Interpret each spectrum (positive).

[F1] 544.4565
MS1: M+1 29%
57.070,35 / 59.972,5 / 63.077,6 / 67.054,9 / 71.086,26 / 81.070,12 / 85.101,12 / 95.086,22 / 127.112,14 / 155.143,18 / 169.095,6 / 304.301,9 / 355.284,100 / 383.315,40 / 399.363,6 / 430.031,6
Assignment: Ion C31H62NO6+, likely [M+NH4]+ of C31H58O6; structure open. Likely class: Glycerolipids. Eluted at 25.8 min. Energy setting: 40.
Annotated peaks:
  m/z 399.363 C28H47O+
  m/z 383.315 C23H43O4+
  m/z 355.284 C21H39O4+
  m/z 155.143 C10H19O+
  m/z 127.112 C8H15O+
  m/z 95.086 C7H11+
  m/z 85.101 C6H13+
  m/z 81.070 C6H9+
  m/z 71.086 C5H11+
  m/z 67.054 C5H7+
  m/z 57.070 C4H9+

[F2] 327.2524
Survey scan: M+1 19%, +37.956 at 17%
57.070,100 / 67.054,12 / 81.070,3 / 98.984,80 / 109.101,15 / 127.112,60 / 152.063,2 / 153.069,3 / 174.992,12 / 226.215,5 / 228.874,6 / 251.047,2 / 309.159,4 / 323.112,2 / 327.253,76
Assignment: Composition C19H35O4+; not identified further. May be an in-source fragment. Eluted at 25.8 min. Energy setting: 40.
Annotated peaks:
  m/z 327.253 precursor
  m/z 127.112 C8H15O+
  m/z 109.101 C8H13+
  m/z 67.054 C5H7+
  m/z 57.070 C4H9+

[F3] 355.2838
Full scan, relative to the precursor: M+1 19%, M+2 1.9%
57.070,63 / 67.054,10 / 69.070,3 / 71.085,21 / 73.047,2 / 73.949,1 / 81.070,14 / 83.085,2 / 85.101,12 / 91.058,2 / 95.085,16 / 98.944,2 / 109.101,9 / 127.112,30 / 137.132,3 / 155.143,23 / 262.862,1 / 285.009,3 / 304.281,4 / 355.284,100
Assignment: Composition C21H39O4+; not identified further. May be an in-source fragment. May be an in-source fragment of F1. Eluted at 25.8 min. Energy setting: 40.
Annotated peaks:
  m/z 355.284 precursor
  m/z 155.143 C10H19O+
  m/z 137.132 C10H17+
  m/z 127.112 C8H15O+
  m/z 109.101 C8H13+
  m/z 95.085 C7H11+
  m/z 85.101 C6H13+
  m/z 81.070 C6H9+
  m/z 71.085 C5H11+
  m/z 69.070 C5H9+
  m/z 67.054 C5H7+
  m/z 57.070 C4H9+

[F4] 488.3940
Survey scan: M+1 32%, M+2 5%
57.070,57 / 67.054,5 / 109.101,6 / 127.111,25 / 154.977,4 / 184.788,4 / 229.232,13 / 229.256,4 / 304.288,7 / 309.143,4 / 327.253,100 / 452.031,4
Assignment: Ion formula probably C27H54NO6+. Eluted at 25.8 min. Energy setting: 40.
Annotated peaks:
  m/z 327.253 C19H35O4+
  m/z 127.111 C8H15O+
  m/z 109.101 C8H13+
  m/z 67.054 C5H7+
  m/z 57.070 C4H9+

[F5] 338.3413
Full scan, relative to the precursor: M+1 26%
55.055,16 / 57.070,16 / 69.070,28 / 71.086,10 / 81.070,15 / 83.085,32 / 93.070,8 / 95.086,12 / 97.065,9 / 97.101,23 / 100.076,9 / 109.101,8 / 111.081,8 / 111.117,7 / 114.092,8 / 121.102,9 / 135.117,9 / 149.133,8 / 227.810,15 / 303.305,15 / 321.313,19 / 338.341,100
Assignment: FA 22:1 amide, C22H43NO, [M+H]+ (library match). Belongs to fatty acid amide. Eluted at 25.8 min. Energy setting: 40.
Annotated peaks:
  m/z 338.341 precursor
  m/z 303.305 C22H39+ (H2O + NH3 lost)
  m/z 149.133 C11H17+
  m/z 135.117 C10H15+
  m/z 121.102 C9H13+
  m/z 114.092 C6H12NO+
  m/z 111.117 C8H15+
  m/z 111.081 C7H11O+
  m/z 109.101 C8H13+
  m/z 100.076 C5H10NO+
  m/z 97.101 C7H13+
  m/z 97.065 C6H9O+
  m/z 95.086 C7H11+
  m/z 93.070 C7H9+
  m/z 83.085 C6H11+
  m/z 81.070 C6H9+
  m/z 71.086 C5H11+
  m/z 69.070 C5H9+
  m/z 57.070 C4H9+
  m/z 55.055 C4H7+

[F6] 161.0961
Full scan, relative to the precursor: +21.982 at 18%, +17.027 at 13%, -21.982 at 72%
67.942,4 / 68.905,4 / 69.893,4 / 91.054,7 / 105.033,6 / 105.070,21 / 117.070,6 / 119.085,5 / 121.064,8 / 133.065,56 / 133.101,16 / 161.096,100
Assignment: Composition C11H13O+; not identified further. Eluted at 25.8 min. Energy setting: 40.
Annotated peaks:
  m/z 161.096 precursor
  m/z 133.101 C10H13+ (CO lost)
  m/z 133.065 C9H9O+ (C2H4 lost)
  m/z 121.064 C8H9O+ (C3H4 lost)
  m/z 119.085 C9H11+ (C2H2O lost)
  m/z 117.070 C9H9+ (C2H4O lost)
  m/z 105.070 C8H9+ (C3H4O lost)
  m/z 105.033 C7H5O+ (C4H8 lost)
  m/z 91.054 C7H7+ (C4H6O lost)

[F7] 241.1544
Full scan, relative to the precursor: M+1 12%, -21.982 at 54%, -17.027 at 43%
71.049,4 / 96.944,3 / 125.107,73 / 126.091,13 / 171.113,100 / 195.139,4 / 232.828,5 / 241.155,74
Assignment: Composition C12H21N2O3+; not identified further. Likely class: Carboxylic acids and derivatives. Eluted at 25.8 min. Energy setting: 40.
Annotated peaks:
  m/z 241.155 precursor
  m/z 171.113 C8H15N2O2+ (C4H6O lost)
  m/z 126.091 C7H12NO+
  m/z 125.107 C7H13N2+
  m/z 71.049 C4H7O+

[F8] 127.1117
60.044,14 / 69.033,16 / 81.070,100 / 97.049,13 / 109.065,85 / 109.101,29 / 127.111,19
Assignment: Composition C8H15O+; not identified further. May be an in-source fragment. Eluted at 25.8 min. Energy setting: 40.
Annotated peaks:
  m/z 127.111 precursor
  m/z 109.101 C8H13+ (H2O lost)
  m/z 81.070 C6H9+ (C2H6O lost)
  m/z 69.033 C4H5O+ (C4H10 lost)

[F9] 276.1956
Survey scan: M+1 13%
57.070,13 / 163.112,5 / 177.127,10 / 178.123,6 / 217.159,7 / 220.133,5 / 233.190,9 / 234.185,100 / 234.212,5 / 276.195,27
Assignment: Composition C17H26NO2+; not identified further. Eluted at 25.8 min. Energy setting: 40.
Annotated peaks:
  m/z 276.195 precursor
  m/z 234.185 C15H24NO+ (C2H2O lost)
  m/z 233.190 C16H25O+ (HNCO lost)
  m/z 220.133 C13H18NO2+ (C4H8 lost)
  m/z 217.159 C15H21O+ (C2H5NO lost)
  m/z 178.123 C11H16NO+ (C6H10O lost)
  m/z 177.127 C12H17O+ (C5H9NO lost)
  m/z 163.112 C11H15O+
  m/z 57.070 C4H9+

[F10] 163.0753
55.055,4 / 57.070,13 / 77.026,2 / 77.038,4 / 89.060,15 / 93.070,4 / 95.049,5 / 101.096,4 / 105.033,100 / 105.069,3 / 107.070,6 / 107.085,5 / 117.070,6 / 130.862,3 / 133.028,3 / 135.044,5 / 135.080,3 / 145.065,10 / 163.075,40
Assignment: Composition C10H11O2+; not identified further. Eluted at 25.8 min. Energy setting: 40.
Ranked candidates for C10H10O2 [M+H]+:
  Benzoylacetone, CC(=O)CC(=O)c1ccccc1 (0.18)
  not listed (0.82)
Annotated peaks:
  m/z 163.075 precursor
  m/z 145.065 C10H9O+ (H2O lost)
  m/z 135.044 C8H7O2+ (C2H4 lost)
  m/z 117.070 C9H9+ (CH2O2 lost)
  m/z 107.085 C8H11+ (C2O2 lost)
  m/z 105.033 C7H5O+ (C3H6O lost)
  m/z 95.049 C6H7O+ (C4H4O lost)
  m/z 55.055 C4H7+

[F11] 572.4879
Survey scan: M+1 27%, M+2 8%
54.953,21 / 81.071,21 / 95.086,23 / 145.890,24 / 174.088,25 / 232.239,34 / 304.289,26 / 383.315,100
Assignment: triacylglycerol; TG 30:0; C33H62O6; [M+NH4]+. Eluted at 25.8 min. Energy setting: 40.
Annotated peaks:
  m/z 383.315 C23H43O4+
  m/z 95.086 C7H11+
  m/z 81.071 C6H9+

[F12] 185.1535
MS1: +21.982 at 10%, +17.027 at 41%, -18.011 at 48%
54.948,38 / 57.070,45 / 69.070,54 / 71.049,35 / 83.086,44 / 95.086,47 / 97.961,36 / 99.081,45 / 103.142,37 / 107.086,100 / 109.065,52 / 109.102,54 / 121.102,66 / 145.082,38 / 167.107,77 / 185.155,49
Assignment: Composition C11H21O2+; not identified further. Eluted at 25.8 min. Energy setting: 40.
Annotated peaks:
  m/z 185.155 precursor
  m/z 121.102 C9H13+ (C2H8O2 lost)
  m/z 109.102 C8H13+ (C3H8O2 lost)
  m/z 107.086 C8H11+ (C3H10O2 lost)
  m/z 99.081 C6H11O+ (C5H10O lost)
  m/z 95.086 C7H11+ (C4H10O2 lost)
  m/z 83.086 C6H11+
  m/z 71.049 C4H7O+
  m/z 69.070 C5H9+
  m/z 57.070 C4H9+

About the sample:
Mass spectrometer: Thermo Q Exactive HF-X Orbitrap
Method: data-dependent MS/MS, positive mode
Run type: pooled QC
This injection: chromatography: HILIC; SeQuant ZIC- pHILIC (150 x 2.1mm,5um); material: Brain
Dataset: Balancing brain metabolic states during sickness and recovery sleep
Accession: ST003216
